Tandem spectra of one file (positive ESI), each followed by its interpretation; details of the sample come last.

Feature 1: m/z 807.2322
**++++ (over 50%)** 493.1527 [C18H30NaO14+] 807.2312 [C35H44NaO20+ (precursor)]
**+++ (15 to 50%)** 331.1000 [C12H20NaO9+]
**++ (4 to 15%)** 204.0659 334.8929 337.0702 [C19H13O6+] 499.1218 [C23H24NaO11+] 522.2233
What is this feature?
Ion C35H44NaO20+, likely [M+Na]+ of C35H44O20; structure open. RT 5.2 min.

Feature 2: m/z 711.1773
**++++ (over 50%)** 317.0654 [C16H13O7+]
**+++ (15 to 50%)** 325.1066 [C19H17O5+]
**++ (4 to 15%)** 85.0290 [C4H5O2+] 127.0392 [C6H7O3+] 133.0284 [C8H5O2+] 149.0597 [C9H9O2+] 175.0391 [C10H7O3+] 177.0546 [C10H9O3+] 301.0718 [C16H13O6+] 469.1502 [C25H25O9+]
Which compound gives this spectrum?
Ion C31H35O19+, likely [M+H]+ of C31H34O19; structure open. Class: Flavonoids. RT 5.2 min.

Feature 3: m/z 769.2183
**++++ (over 50%)** 317.0655 [C16H13O7+]
**++ (4 to 15%)** 85.0291 [C4H5O2+] 103.0393 [C4H7O3+] 127.0391 [C6H7O3+] 145.0495 [C6H9O4+]
Annotation?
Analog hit: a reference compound | COc1cc(O)c2c(=O)c(OC3OC(COC(=O)CC(C)(O)CC(=O)O)C(OC4OC(C)C(O)C(O)C4O)C(O)C3O)c(-c3ccc(O)cc3)oc2c1 | [M+H]+ | delta +15.9949 | +O. Formula C34H40O20, [M+H]+. Most simply an extra oxygen (hydroxylated or oxidized form), position undetermined. The scaffold is a hypothesis. RT 5.1 min.

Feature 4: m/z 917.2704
**++++ (over 50%)** 177.0546 [C10H9O3+] 287.0553 [C15H11O6+]
**+++ (15 to 50%)** 323.1126 [C16H19O7+]
**++ (4 to 15%)** 83.0496 [C5H7O+] 85.0290 [C4H5O2+] 111.0442 [C6H7O2+] 129.0547 [C6H9O3+] 243.1019 [C15H15O3+] 287.0876 469.1729
Identity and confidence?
Composition C43H49O22+; not identified further. Class: Flavonoids. RT 5.2 min.

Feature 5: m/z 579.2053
**++++ (over 50%)** 509.1266 [C21H26NaO13+ loss of C5H10] 579.2048 [C26H36NaO13+ (precursor)]
**+++ (15 to 50%)** 511.1425 [C21H28NaO13+ loss of C5H8]
What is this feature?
Composition C26H36NaO13+; not identified further. RT 5.1 min.

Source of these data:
Sample origin: Celosia argentea
Instrument: Orbitrap Fusion
Run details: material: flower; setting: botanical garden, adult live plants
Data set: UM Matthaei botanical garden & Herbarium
